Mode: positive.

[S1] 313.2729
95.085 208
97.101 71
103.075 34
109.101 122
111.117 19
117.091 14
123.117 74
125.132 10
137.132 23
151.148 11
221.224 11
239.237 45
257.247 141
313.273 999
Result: Composition C19H37O3+; not identified further. Confidence 1.00. Elutes at 56.7 min.

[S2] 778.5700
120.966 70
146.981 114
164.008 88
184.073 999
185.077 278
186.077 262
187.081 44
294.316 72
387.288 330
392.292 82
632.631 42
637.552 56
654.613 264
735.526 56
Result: Peaks explained: 392.292 C20H43NO4P+, 387.288 C25H39O3+, 294.316 C20H40N+, 184.073 C5H15NO4P+. Composition C45H81NO7P+; not identified further. Confidence 0.92. Elutes at 54.5 min.

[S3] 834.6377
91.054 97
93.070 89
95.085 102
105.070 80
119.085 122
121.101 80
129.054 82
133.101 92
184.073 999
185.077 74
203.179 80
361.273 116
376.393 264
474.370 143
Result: Composition C49H89NO7P+; not identified further. Confidence 0.93. Elutes at 56.4 min.

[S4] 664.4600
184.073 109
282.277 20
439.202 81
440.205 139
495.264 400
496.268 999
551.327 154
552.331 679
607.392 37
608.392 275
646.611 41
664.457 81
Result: Unassigned. Elutes at 54.5 min.

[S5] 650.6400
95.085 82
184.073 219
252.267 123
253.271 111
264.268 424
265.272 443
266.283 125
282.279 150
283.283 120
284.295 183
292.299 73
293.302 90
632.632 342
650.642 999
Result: Assigned ions: 632.632 C42H82NO2+, 264.268 C18H34N+. Fragments are those of a ceramide. Mass fits Cer 18:1;O2/24:0, C42H83NO3, as [M+H]+. Elutes at 57.6 min.

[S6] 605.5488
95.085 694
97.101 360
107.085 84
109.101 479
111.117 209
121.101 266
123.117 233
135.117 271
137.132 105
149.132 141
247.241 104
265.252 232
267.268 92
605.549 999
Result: Likely formula C39H74O5 ([M+H-H2O]+, ion C39H73O4+). Confidence 0.95. Elutes at 57.4 min.

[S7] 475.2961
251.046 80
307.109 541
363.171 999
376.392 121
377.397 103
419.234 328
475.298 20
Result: Likely formula C28H43O4P ([M+H]+, ion C28H44O4P+). Class: Organic phosphoric acids and derivatives. Confidence 0.98. Elutes at 55.8 min.
Ranked candidates for C28H43O4P [M+H]+: bis(2,4-ditert-butylphenyl) hydrogen phosphate, CC(C)(C)c1ccc(OP(=O)(O)Oc2ccc(C(C)(C)C)cc2C(C)(C)C)c(C(C)(C)C)c1 0.35; something else 0.65

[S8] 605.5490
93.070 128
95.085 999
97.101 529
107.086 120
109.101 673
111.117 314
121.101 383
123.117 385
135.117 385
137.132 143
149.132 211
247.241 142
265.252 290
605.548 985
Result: Main product ions: 109.101 C8H13+, 97.101 C7H13+, 95.085 C7H11+. Likely formula C39H74O5 ([M+H-H2O]+, ion C39H73O4+). Class: Glycerolipids. Confidence 0.95. Elutes at 56.4 min.

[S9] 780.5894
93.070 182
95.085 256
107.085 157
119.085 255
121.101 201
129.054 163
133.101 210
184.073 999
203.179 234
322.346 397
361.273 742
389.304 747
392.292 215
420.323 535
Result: Composition C45H83NO7P+; not identified further. Confidence 1.00. Elutes at 54.3 min.

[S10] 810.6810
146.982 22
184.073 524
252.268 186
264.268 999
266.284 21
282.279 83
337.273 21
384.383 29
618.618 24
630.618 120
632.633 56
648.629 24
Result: Assigned ions: 630.618 C42H80NO2+, 264.268 C18H34N+, 252.268 C17H34N+. Lipid: HexCer 18:1;O2/24:1 (C48H91NO8, [M+H]+). Elutes at 56.8 min.

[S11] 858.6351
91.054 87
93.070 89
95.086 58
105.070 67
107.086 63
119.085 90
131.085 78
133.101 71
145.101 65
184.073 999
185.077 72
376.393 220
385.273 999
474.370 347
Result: Composition C51H89NO7P+; not identified further. Confidence 0.98. Elutes at 55.7 min.

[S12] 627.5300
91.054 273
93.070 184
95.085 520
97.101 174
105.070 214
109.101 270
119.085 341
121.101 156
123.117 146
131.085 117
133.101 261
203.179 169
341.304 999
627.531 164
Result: Likely formula C41H72O5 ([M+H-H2O]+, ion C41H71O4+). Confidence 0.95. Elutes at 57.2 min.

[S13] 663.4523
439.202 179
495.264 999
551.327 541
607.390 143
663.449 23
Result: Fragment formulas: 551.327 C34H48O4P+, 495.264 C30H40O4P+, 439.202 C26H32O4P+. Neutral formula C42H63O4P ([M+H]+); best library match Tris(2,4-di-tert-butylphenyl)phosphate, SMILES CC(C)(C)c1ccc(OP(=O)(Oc2ccc(C(C)(C)C)cc2C(C)(C)C)Oc2ccc(C(C)(C)C)cc2C(C)(C)C)c(C(C)(C)C)c1. Elutes at 56.0 min.

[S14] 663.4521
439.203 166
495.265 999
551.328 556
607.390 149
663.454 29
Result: [M+H]+ of Tris(2,4-di-tert-butylphenyl)phosphate (C42H63O4P); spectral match. CC(C)(C)c1ccc(OP(=O)(Oc2ccc(C(C)(C)C)cc2C(C)(C)C)Oc2ccc(C(C)(C)C)cc2C(C)(C)C)c(C(C)(C)C)c1. Elutes at 55.0 min.

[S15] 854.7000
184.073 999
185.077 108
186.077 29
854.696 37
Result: [M+H]+ of PC O-42:3, C50H96NO7P (rule-based lipid annotation). Elutes at 56.6 min.

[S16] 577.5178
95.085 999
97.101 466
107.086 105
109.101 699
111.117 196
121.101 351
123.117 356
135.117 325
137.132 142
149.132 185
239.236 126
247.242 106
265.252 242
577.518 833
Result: Composition C37H69O4+; not identified further. Class: Glycerolipids. Confidence 1.00. Elutes at 55.8 min.

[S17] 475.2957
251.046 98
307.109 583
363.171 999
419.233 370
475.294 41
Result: Likely formula C28H43O4P ([M+H]+, ion C28H44O4P+). Confidence 0.99. Elutes at 54.8 min.
Ranked candidates for C28H43O4P [M+H]+: bis(2,4-ditert-butylphenyl) hydrogen phosphate, CC(C)(C)c1ccc(OP(=O)(O)Oc2ccc(C(C)(C)C)cc2C(C)(C)C)c(C(C)(C)C)c1 0.36; something else 0.64

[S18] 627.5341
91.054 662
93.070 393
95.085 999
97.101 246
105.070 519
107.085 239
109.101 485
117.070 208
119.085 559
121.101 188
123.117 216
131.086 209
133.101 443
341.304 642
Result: Likely formula C41H72O5 ([M+H-H2O]+, ion C41H71O4+). Confidence 0.93. Elutes at 56.2 min.

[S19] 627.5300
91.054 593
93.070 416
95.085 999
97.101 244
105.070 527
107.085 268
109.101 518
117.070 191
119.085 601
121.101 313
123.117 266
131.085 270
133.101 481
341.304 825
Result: Likely formula C41H72O5 ([M+H-H2O]+, ion C41H71O4+). Confidence 0.95. Elutes at 54.1 min.

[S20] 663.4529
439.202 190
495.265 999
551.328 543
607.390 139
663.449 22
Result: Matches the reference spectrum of Tris(2,4-di-tert-butylphenyl)phosphate. Formula C42H63O4P, ion [M+H]+, structure CC(C)(C)c1ccc(OP(=O)(Oc2ccc(C(C)(C)C)cc2C(C)(C)C)Oc2ccc(C(C)(C)C)cc2C(C)(C)C)c(C(C)(C)C)c1. Elutes at 57.2 min.

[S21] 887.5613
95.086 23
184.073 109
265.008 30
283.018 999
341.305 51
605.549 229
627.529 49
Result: Likely formula C45H85O13P ([M+Na]+, ion C45H85NaO13P+). Class: Glycerophospholipids. Confidence 0.98. Elutes at 56.0 min.

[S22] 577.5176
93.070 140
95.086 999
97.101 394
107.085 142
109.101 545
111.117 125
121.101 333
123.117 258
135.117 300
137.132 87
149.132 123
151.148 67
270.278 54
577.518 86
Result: Composition C37H69O4+; not identified further. Confidence 1.00. Elutes at 56.8 min.

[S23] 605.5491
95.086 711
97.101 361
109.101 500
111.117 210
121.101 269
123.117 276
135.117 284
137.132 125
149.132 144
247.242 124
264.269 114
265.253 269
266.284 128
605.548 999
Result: Fragment formulas: 109.101 C8H13+, 97.101 C7H13+, 95.086 C7H11+. Likely formula C39H74O5 ([M+H-H2O]+, ion C39H73O4+). Class: Glycerolipids. Confidence 0.93. Elutes at 55.3 min.

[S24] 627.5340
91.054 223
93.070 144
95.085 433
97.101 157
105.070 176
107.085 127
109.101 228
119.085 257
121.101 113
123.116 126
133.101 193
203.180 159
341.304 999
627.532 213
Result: Likely formula C41H72O5 ([M+H-H2O]+, ion C41H71O4+). Class: Glycerolipids. Confidence 0.95. Elutes at 55.1 min.

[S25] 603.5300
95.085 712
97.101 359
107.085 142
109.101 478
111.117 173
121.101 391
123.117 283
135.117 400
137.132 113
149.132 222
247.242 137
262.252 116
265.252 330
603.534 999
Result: Assigned ions: 135.117 C10H15+, 121.101 C9H13+, 109.101 C8H13+, 95.085 C7H11+. Likely formula C39H72O5 ([M+H-H2O]+, ion C39H71O4+). Class: Glycerolipids. Confidence 0.95. Elutes at 55.9 min.

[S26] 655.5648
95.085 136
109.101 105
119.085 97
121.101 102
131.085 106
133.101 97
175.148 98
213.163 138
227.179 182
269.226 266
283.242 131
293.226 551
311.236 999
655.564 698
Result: Composition C43H75O4+; not identified further. Confidence 0.99. Elutes at 56.4 min.

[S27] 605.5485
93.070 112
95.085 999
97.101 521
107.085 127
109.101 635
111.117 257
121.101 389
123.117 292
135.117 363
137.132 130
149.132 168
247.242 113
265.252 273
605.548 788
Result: Peaks explained: 109.101 C8H13+, 97.101 C7H13+, 95.085 C7H11+. Likely formula C39H74O5 ([M+H-H2O]+, ion C39H73O4+). Confidence 0.94. Elutes at 54.3 min.

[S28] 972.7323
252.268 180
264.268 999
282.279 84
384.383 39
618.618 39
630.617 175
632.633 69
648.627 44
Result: Assigned ions: 648.627 C42H82NO3+, 632.633 C42H82NO2+, 630.617 C42H80NO2+, 282.279 C18H36NO+, 264.268 C18H34N+, 252.268 C17H34N+. Likely formula C54H101NO13 ([M+H]+, ion C54H102NO13+). Class: Sphingolipids. Confidence 0.99. Elutes at 55.5 min.

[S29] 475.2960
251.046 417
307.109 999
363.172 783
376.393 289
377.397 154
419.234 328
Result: Likely formula C28H43O4P ([M+H]+, ion C28H44O4P+). Confidence 0.98. Elutes at 57.0 min.
Ranked candidates for C28H43O4P [M+H]+: bis(2,4-ditert-butylphenyl) hydrogen phosphate, CC(C)(C)c1ccc(OP(=O)(O)Oc2ccc(C(C)(C)C)cc2C(C)(C)C)c(C(C)(C)C)c1 0.35; something else 0.65

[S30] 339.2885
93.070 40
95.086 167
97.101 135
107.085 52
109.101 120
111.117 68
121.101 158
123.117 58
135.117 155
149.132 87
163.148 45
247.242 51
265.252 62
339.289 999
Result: Assigned ions: 135.117 C10H15+, 121.101 C9H13+, 97.101 C7H13+, 95.086 C7H11+. Composition C21H39O3+; not identified further. Confidence 1.00. Elutes at 56.5 min.

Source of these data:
Sample origin: Homo sapiens
MS platform: LTQ Orbitrap Velos
Preparation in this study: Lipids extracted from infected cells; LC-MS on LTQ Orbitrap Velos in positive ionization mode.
Run details: treatment: icSARS-CoV infection; time: 48 h post-infection; dose: MOI 5; strain: 2B4; method: lipidomics, positive ionization, LTQ Orbitrap Velos; material: cells
Project: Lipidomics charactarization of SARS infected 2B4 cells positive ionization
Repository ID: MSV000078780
